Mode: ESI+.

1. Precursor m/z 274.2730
42.033 | 3 C2H4N+
43.017 | 5 C2H3O+
44.050 | 8 C2H6N+
45.034 | 2 C2H5O+
57.071 | 6
70.066 | 24 C4H8N+
70.096 | 1
71.086 | 7 C5H11+
72.081 | 4 C4H10N+
88.075 | 9 C4H10NO+
97.067 | 5
106.086 | 12 C4H12NO2+
106.117 | 1
108.042 | 1
118.085 | 1 C5H12NO2+
151.113 | 4
175.109 | 6
211.127 | 2
232.107 | 2
256.264 | 12 C16H34NO+ (H2O lost)
257.258 | 4
274.274 | 100 precursor
-> Ion C16H36NO2+, likely [M+H]+ of C16H35NO2; structure open.
Candidates, with the chance of each: Lauryldiethanolamine, CCCCCCCCCCCCN(CCO)CCO as [M+H]+, p=21% | Palmitic acid, CCCCCCCCCCCCCCCC(=O)O as [M+NH4]+, p=10% | something else, p=69%

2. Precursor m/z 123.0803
41.039 | 21 C3H5+ (C5H6O lost)
43.018 | 40 C2H3O+ (C6H8 lost)
55.054 | 15 C4H7+ (C4H4O lost)
67.054 | 17 C5H7+ (C3H4O lost)
77.039 | 5 C6H5+ (C2H6O lost)
78.034 | 9
79.055 | 26 C6H7+ (C2H4O lost)
81.044 | 8
81.070 | 23 C6H9+ (C2H2O lost)
93.068 | 3
95.049 | 10 C6H7O+ (C2H4 lost)
95.059 | 10
95.086 | 10 C7H11+ (CO lost)
96.048 | 14
108.046 | 16
123.081 | 100 precursor
-> Ion C8H11O+, likely [M+H]+ of C8H10O; structure open.
Candidates for C8H10O [M+H]+, with the chance of each: 2,3-dimethylphenol, Cc1cccc(O)c1C, p=22% | 3,4-Xylenol, Cc1ccc(O)cc1C, p=13% | 2,6-Xylenol, Cc1cccc(C)c1O, p=10% | 2,4-dimethylphenol, Cc1ccc(O)c(C)c1, p=9% | something else, p=46%

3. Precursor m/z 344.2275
43.018 | 10 C2H3O+
45.034 | 88 C2H5O+
45.046 | 28
83.086 | 5 C6H11+
88.077 | 11
89.060 | 100 C4H9O2+ from *CCOCCO
121.051 | 8
133.086 | 8 C6H13O3+ from *CCOCCOCCO
145.101 | 5 C11H13+
149.135 | 8
154.087 | 5 C8H12NO2+
157.086 | 4 C8H13O3+
177.112 | 23 C8H17O4+ from *CCOCCOCCOCCO
178.114 | 6
300.044 | 9
308.190 | 9
327.198 | 5
-> Best structure, with high confidence: heptaethylene glycol, OCCOCCOCCOCCOCCOCCOCCO (C14H30O8, [M+NH4]+).
Candidates for C14H30O8 [M+NH4]+, with the chance of each: heptaethylene glycol, OCCOCCOCCOCCOCCOCCOCCO, p=93% | something else, p=7%

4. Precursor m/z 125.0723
41.039 | 9 C3H5+ (C3H4N2O lost)
42.035 | 100 C2H4N+ (C4H5NO lost)
55.018 | 7 C3H3O+ (C3H6N2 lost)
55.054 | 4 C4H7+ (C2H2N2O lost)
66.034 | 5 C4H4N+ (C2H5NO lost)
84.045 | 81 C4H6NO+ (C2H3N lost)
84.063 | 23
107.061 | 7 C6H7N2+ (H2O lost)
125.069 | 11
-> Composition C6H9N2O+; not identified further.

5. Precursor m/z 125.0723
41.039 | 16 C3H5+ (C3H4N2O lost)
42.034 | 59 C2H4N+ (C4H5NO lost)
43.018 | 21 C2H3O+ (C4H6N2 lost)
43.027 | 9
43.054 | 11 C3H7+ (C3H2N2O lost)
53.039 | 4 C4H5+ (C2H4N2O lost)
57.069 | 6 C4H9+ (C2N2O lost)
66.035 | 7
69.032 | 5
82.052 | 6
83.048 | 14
83.060 | 14 C4H7N2+ (C2H2O lost)
84.045 | 100 C4H6NO+ (C2H3N lost)
91.055 | 15
93.059 | 10
97.063 | 5
107.059 | 10
110.036 | 7
110.081 | 8
125.071 | 40 precursor
-> Composition C6H9N2O+; not identified further.

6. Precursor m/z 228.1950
41.040 | 16
43.055 | 18 C3H7+
55.055 | 100 C4H7+
57.070 | 11 C4H9+
67.055 | 76
69.069 | 51 C5H9+
81.070 | 73 C6H9+
83.085 | 33 C6H11+
91.054 | 15 C7H7+
92.057 | 8
93.071 | 7
95.086 | 83 C7H11+
96.091 | 8
97.103 | 24
108.083 | 10
109.102 | 65 C8H13+
119.086 | 19 C9H11+
123.080 | 10 C8H11O+
123.116 | 17 C9H15+
127.103 | 21
151.148 | 13 C11H19+ (C2H7NO2 lost)
157.099 | 7
164.149 | 11
172.119 | 11
185.997 | 12
-> Composition C13H26NO2+; not identified further.

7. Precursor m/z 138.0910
67.053 | 16
81.057 | 5
93.068 | 5
94.064 | 8 C6H8N+ (C2H4O lost)
95.043 | 8
95.073 | 12
96.081 | 9 C6H10N+ (C2H2O lost)
106.066 | 4
108.081 | 5 C7H10N+ (CH2O lost)
110.097 | 5 C7H12N+ (CO lost)
120.083 | 6
121.088 | 100 C8H11N+•
138.091 | 83 precursor
-> Ion C8H12NO+, likely [M+H]+ of C8H11NO; structure open.
Candidates, with the chance of each: 2,4,6-Trimethylpyridine 1-oxide, Cc1cc(C)[n+]([O-])c(C)c1 as [M+H]+, p=25% | 1-hydroxy-2,4,5-trimethylpyridin-1-ium, Cc1cc(C)[n+](O)cc1C as [M]+, p=13% | 1-hydroxy-2,3,6-trimethylpyridin-1-ium, Cc1ccc(C)[n+](O)c1C as [M]+, p=9% | 1-hydroxy-2,3,4-trimethylpyridin-1-ium, Cc1cc[n+](O)c(C)c1C as [M]+, p=7% | 2,3,5-trimethyl-1-oxidopyridin-1-ium, Cc1cc(C)c(C)[n+]([O-])c1 as [M+H]+, p=4% | something else, p=42%

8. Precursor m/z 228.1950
41.040 | 36
43.056 | 5
55.055 | 100 C4H7+
57.069 | 10 C4H9+
67.054 | 41 C5H7+
69.069 | 29 C5H9+
79.055 | 9
80.058 | 10
81.071 | 80
83.086 | 48 C6H11+
88.074 | 6
93.069 | 17 C7H9+
93.114 | 9
95.085 | 45 C7H11+
97.100 | 25
99.078 | 7
100.112 | 17 C6H14N+
109.101 | 18 C8H13+
119.087 | 7
121.095 | 10
123.079 | 12 C8H11O+
123.116 | 11 C9H15+
133.098 | 11
147.118 | 6
157.099 | 7
175.145 | 4
-> Composition C13H26NO2+; not identified further.

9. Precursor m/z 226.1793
44.057 | 6
55.054 | 50 C4H7+
57.069 | 33 C4H9+
58.030 | 35
67.055 | 64 C5H7+
69.070 | 24 C5H9+
70.052 | 16
79.054 | 34 C6H7+
81.070 | 100 C6H9+
81.103 | 5
82.064 | 20
83.050 | 11 C5H7O+
83.085 | 45 C6H11+
84.043 | 43 C4H6NO+
91.052 | 26
93.070 | 81 C7H9+
95.086 | 85 C7H11+
97.100 | 44 C7H13+
105.070 | 26 C8H9+
107.085 | 86 C8H11+
109.101 | 22 C8H13+
111.077 | 41
121.101 | 46 C9H13+
121.127 | 5
125.092 | 18
135.120 | 15
142.122 | 18 C8H16NO+ (C5H8O lost)
158.108 | 13 C12H14+•
163.111 | 6 C11H15O+ (C2H9NO lost)
164.110 | 14
180.096 | 9
209.149 | 9
210.181 | 14
211.053 | 17
-> Composition C13H24NO2+; not identified further.

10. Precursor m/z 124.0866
42.035 | 43 C2H4N+ (C4H6N2 lost)
43.017 | 3
68.014 | 9
79.055 | 14
83.060 | 47 C4H7N2+ (C2H3N lost)
93.055 | 7
106.061 | 9
107.070 | 13
124.087 | 100 precursor
-> Composition C6H10N3+; not identified further.

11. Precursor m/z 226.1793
43.018 | 17 C2H3O+
55.017 | 15 C3H3O+
55.054 | 45 C4H7+
57.034 | 23 C3H5O+
57.070 | 21 C4H9+
67.054 | 92 C5H7+
69.070 | 66 C5H9+
70.028 | 26 C3H4NO+
71.048 | 34 C4H7O+
79.053 | 20 C6H7+
81.070 | 41 C6H9+
82.098 | 11
83.086 | 53 C6H11+
93.070 | 76 C7H9+
95.085 | 36 C7H11+
97.065 | 24 C6H9O+
97.101 | 20 C7H13+
105.066 | 18
107.085 | 100 C8H11+
109.062 | 9
111.077 | 12
114.092 | 9 C6H12NO+
119.085 | 33 C9H11+
126.061 | 7
131.087 | 57
135.081 | 24
135.116 | 85 C10H15+ (C3H9NO2 lost)
145.068 | 20
149.130 | 9
163.149 | 15 C12H19+ (CH5NO2 lost)
173.132 | 23 C13H17+ (2 H2O + NH3 lost)
211.080 | 16
-> Composition C13H24NO2+; not identified further.

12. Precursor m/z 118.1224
42.033 | 4
44.050 | 100 C2H6N+ (C4H10O lost)
45.034 | 54 C2H5O+ (C4H11N lost)
46.066 | 14 C2H8N+ (C4H8O lost)
58.065 | 48 C3H8N+ (C3H8O lost)
59.073 | 35
60.044 | 4
72.081 | 75 C4H10N+ (C2H6O lost)
74.098 | 27
90.090 | 6
100.113 | 90 C6H14N+ (H2O lost)
118.122 | 31 precursor
-> N,N-Diethylethanolamine, C6H15NO, [M+H]+, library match (level 2). SMILES CCN(CC)CCO.

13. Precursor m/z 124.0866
41.039 | 5 C3H5+ (C3H5N3 lost)
42.034 | 60 C2H4N+ (C4H6N2 lost)
56.056 | 2
67.054 | 8 C5H7+ (CH3N3 lost)
69.045 | 3 C3H5N2+ (C3H5N lost)
79.054 | 12
83.060 | 50 C4H7N2+ (C2H3N lost)
92.056 | 8
106.064 | 17
107.067 | 7
124.087 | 100 precursor
-> Composition C6H10N3+; not identified further.

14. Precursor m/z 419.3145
41.039 | 9
43.055 | 16 C3H7+
45.045 | 6
57.070 | 44 C4H9+
58.073 | 10
69.069 | 4
71.086 | 89 C5H11+
85.101 | 62 C6H13+
86.101 | 5
101.115 | 11
108.043 | 8
113.095 | 5
149.023 | 100 C8H5O3+
152.135 | 5
253.146 | 10
-> C26H42O4, seen as [M+H]+. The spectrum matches Bis(3,5,5-trimethylhexyl) phthalate, C(=O)(OCCC(C)CC(C)(C)C)c1ccccc1C(=O)OCCC(C)CC(C)(C)C (MSI level 2). A positional isomer or stereoisomer could give the same spectrum.

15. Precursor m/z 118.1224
44.050 | 100 C2H6N+ (C4H10O lost)
45.034 | 55 C2H5O+ (C4H11N lost)
46.066 | 17 C2H8N+ (C4H8O lost)
58.066 | 32 C3H8N+ (C3H8O lost)
59.073 | 25
72.081 | 93 C4H10N+ (C2H6O lost)
74.097 | 29 C4H12N+ (C2H4O lost)
86.096 | 6
100.112 | 43 C6H14N+ (H2O lost)
118.121 | 23 precursor
-> Level 2: N,N-Diethylethanolamine | C6H15NO | [M+H]+ | CCN(CC)CCO.

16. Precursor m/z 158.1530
41.040 | 19
44.048 | 34
46.029 | 66 CH4NO+
57.070 | 100 C4H9+
60.043 | 8
71.086 | 23 C5H11+ (C4H9NO lost)
86.032 | 26
102.090 | 27 C5H12NO+ (C4H8 lost)
158.149 | 30
-> Ion C9H20NO+, likely [M+H]+ of C9H19NO; structure open.

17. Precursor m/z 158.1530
41.039 | 100 C3H5+
43.056 | 35
45.053 | 17
46.029 | 89 CH4NO+
57.070 | 16 C4H9+
102.092 | 53 C5H12NO+ (C4H8 lost)
158.150 | 8
-> Ion C9H20NO+, likely [M+H]+ of C9H19NO; structure open.

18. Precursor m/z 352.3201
43.056 | 43
44.050 | 18 C2H6N+
55.054 | 21 C4H7+
57.069 | 90 C4H9+
67.055 | 33 C5H7+
69.069 | 47
81.071 | 100 C6H9+
83.047 | 14
83.072 | 37
95.086 | 78 C7H11+
97.065 | 43 C6H9O+
97.098 | 16
99.044 | 45 C5H7O2+
105.067 | 34
109.099 | 15
111.076 | 9
111.116 | 39 C8H15+
123.083 | 10
123.116 | 8 C9H15+
135.115 | 18
137.092 | 9
141.124 | 23
142.160 | 15
149.134 | 10
153.123 | 36
156.172 | 24
161.131 | 34
162.127 | 13 C11H16N+
166.151 | 9
193.121 | 20
224.013 | 28
241.088 | 14
252.225 | 18
265.138 | 8
335.045 | 10
335.292 | 44 C22H39O2+ (NH3 lost)
-> Composition C22H42NO2+; not identified further.

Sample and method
Species: Homo sapiens
Mass spectrometer: 6545 Q-TOF LC/MS
Study: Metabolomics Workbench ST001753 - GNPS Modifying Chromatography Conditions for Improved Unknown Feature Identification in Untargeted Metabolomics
